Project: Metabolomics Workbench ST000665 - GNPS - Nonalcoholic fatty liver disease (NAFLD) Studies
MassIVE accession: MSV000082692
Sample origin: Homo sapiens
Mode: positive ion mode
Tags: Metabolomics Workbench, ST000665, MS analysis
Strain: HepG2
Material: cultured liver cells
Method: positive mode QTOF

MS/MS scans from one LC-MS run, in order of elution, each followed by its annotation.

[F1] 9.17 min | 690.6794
top [60-100%]: 672.6669 [C45H86NO2+ (loss of H2O)] | mid [5-25%]: 690.6739 [C45H88NO3+ (precursor)]; 654.6617 [C45H84NO+ (loss of 2 H2O)]; 304.2972; 292.2992 [C20H38N+]; 278.2847 [C19H36N+] | low [0-5%]: 575.5054; 454.5275; 453.5233; 452.5177 [C31H66N+]; 306.3145 [C21H40N+]
Interpretation: Ion C45H88NO3+, likely [M+H]+ of C45H87NO3; structure open. Class: Sphingolipids. Confidence 0.96.

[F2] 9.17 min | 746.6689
top [60-100%]: 746.6647 [C47H88NO5+ (precursor)]; 729.6394 [C47H85O5+ (loss of NH3)]; 711.6284 [C47H83O4+ (loss of H2O + NH3)] | mid [5-25%]: 605.5455; 449.4006 [C29H53O3+]; 447.3811 [C29H51O3+]; 423.3851 [C27H51O3+]; 421.3698 [C27H49O3+]; 419.3541 [C27H47O3+]; 395.3507 [C25H47O3+]; 391.3207 [C25H43O3+]; 367.3195 [C23H43O3+]; 339.2897 [C21H39O3+]; 184.0720
Interpretation: DG 44:4, C47H84O5, [M+NH4]+; diacylglycerol by its class-specific fragments.

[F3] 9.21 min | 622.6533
top [60-100%]: 622.6480 [C41H84NO2+ (precursor)] | high [25-60%]: 604.6389 [C41H82NO+ (loss of H2O)] | mid [5-25%]: 268.2975; 254.2839 [C17H36N+] | low [0-5%]: 620.6259; 371.0581; 368.3892 [C24H50NO+]; 354.4101; 354.3743 [C23H48NO+]; 286.3084; 282.3145; 282.2740; 264.2697 [C18H34N+]
Interpretation: Ion C41H84NO2+, likely [M+H]+ of C41H83NO2; structure open. Confidence 0.91.
Possible structures for C41H83NO2 [M+H]+ (probability): CCCCCCCCCCCCCCCCCCCCCCC(=O)NC(C)C(O)CCCCCCCCCCCCCCC (in silico), p=0.14; none of these, p=0.86

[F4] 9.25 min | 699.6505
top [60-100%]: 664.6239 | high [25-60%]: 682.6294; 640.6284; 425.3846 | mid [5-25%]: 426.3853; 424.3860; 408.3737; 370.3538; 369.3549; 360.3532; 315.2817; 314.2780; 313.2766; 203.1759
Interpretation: Not annotated.

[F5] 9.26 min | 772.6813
top [60-100%]: 772.6777 [C49H90NO5+ (precursor)] | high [25-60%]: 755.6534 [C49H87O5+ (loss of NH3)]; 737.6445 [C49H85O4+ (loss of H2O + NH3)] | mid [5-25%]: 754.7057; 631.5631 [C41H75O4+]; 578.6221 [C39H80NO+]; 473.4007 [C31H53O3+]; 449.3988 [C29H53O3+]; 421.3680 [C27H49O3+]; 339.2910 [C21H39O3+]; 184.0735 | low [0-5%]: 391.3200 [C25H43O3+]; 363.2955; 264.2730
Interpretation: Ion C49H90NO5+, likely [M+NH4]+ of C49H86O5; structure open. Class: Glycerolipids. Confidence 0.93.

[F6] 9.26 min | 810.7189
top [60-100%]: 810.7128 [C49H96NO7+ (precursor)]; 537.4525 [C33H61O5+] | high [25-60%]: 565.4828 [C35H65O5+]; 551.5034 [C35H67O4+]; 523.4734 [C33H63O4+] | mid [5-25%]: 793.6923 [C49H93O7+ (loss of NH3)]; 751.5227; 627.5373; 184.0728 | low [0-5%]: 792.7258; 495.4339
Interpretation: Level 4: C49H92O7 | [M+NH4]+.

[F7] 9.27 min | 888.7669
top [60-100%]: 888.7655 [C55H102NO7+ (precursor)] | high [25-60%]: 853.7293 [C55H97O6+ (loss of H2O + NH3)]; 589.4837 [C37H65O5+] | mid [5-25%]: 871.7377 [C55H99O7+ (loss of NH3)]; 617.5141 [C39H69O5+]; 603.5339 [C39H71O4+]; 601.5201 [C39H69O4+]; 591.4984 [C37H67O5+]; 577.5157 [C37H69O4+]; 575.5040 [C37H67O4+]; 571.4734 [C37H63O4+] | low [0-5%]: 615.5045 [C39H67O5+]; 573.4874 [C37H65O4+]; 563.4685 [C35H63O5+]
Interpretation: Ion C55H102NO7+, likely [M+NH4]+ of C55H98O7; structure open. Class: Glycerolipids. Confidence 0.98.

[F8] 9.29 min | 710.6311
top [60-100%]: 710.6311 [C43H84NO6+ (precursor)] | high [25-60%]: 411.3475 [C25H47O4+] | mid [5-25%]: 675.6186; 605.5508 [C39H73O4+]; 577.5182 [C37H69O4+]; 439.3827 [C27H51O4+]; 437.3621 [C27H49O4+]; 409.3332 [C25H45O4+] | low [0-5%]: 523.4700 [C33H63O4+]; 465.3928 [C29H53O4+]; 423.3654; 387.3619 [C27H47O+]; 385.3471 [C27H45O+]; 383.3149 [C23H43O4+]
Interpretation: Composition C43H84NO6+; not identified further. Class: Glycerolipids. Confidence 1.00.

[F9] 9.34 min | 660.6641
top [60-100%]: 660.6663 [C44H86NO2+ (precursor)] | high [25-60%]: 292.3012 [C20H38N+] | mid [5-25%]: 642.6489; 264.2697 [C18H34N+] | low [0-5%]: 630.6569 [C43H84NO+ (loss of CH2O)]; 466.5345 [C32H68N+]; 387.3637; 370.3573; 369.3521; 310.3117 [C20H40NO+]; 282.2809 [C18H36NO+]; 280.2990 [C19H38N+]; 278.2838; 252.2689 [C17H34N+]
Interpretation: Composition C44H86NO2+; not identified further. Class: Sphingolipids. Confidence 1.00.

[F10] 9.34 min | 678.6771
top [60-100%]: 660.6647 [C44H86NO2+ (loss of H2O)] | high [25-60%]: 292.3011 [C20H38N+] | mid [5-25%]: 678.6761 [C44H88NO3+ (precursor)]; 643.6393 [C44H83O2+ (loss of H2O + NH3)]; 642.6543 [C44H84NO+ (loss of 2 H2O)]; 310.3108 [C20H40NO+]; 264.2694 [C18H34N+] | low [0-5%]: 630.6544 [C43H84NO+ (loss of CH4O2)]; 282.2804 [C18H36NO+]; 280.3010
Interpretation: Composition C44H88NO3+; not identified further. Class: Sphingolipids. Confidence 1.00.

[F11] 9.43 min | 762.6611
top [60-100%]: 762.6539 [C47H88NO6+ (precursor)] | mid [5-25%]: 744.7214; 575.5043 [C37H67O4+]; 519.4426 [C33H59O4+]; 508.5089 [C33H66NO2+]; 493.4255 [C31H57O4+]; 491.4092 [C31H55O4+]; 463.3790 [C29H51O4+]; 184.0734 | low [0-5%]: 547.4720 [C35H63O4+]; 545.4606 [C35H61O4+]; 521.4570 [C33H61O4+]; 517.4270 [C33H57O4+]; 465.3925 [C29H53O4+]
Interpretation: The ion is best explained as C47H88NO6+.

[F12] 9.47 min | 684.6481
top [60-100%]: 649.6127 [C42H81O4+ (loss of H2O + NH3)] | high [25-60%]: 684.6462 [C42H86NO5+ (precursor)]; 369.3528 [C27H45+] | mid [5-25%]: 667.6181; 425.4019 [C27H53O3+]; 411.3843 [C26H51O3+]; 367.3365 [C27H43+]; 313.2738 [C19H37O3+]; 299.2578 [C18H35O3+] | low [0-5%]: 397.3689; 385.3475
Interpretation: [M+NH4]+ of DG 39:0, C42H82O5 (rule-based lipid annotation).
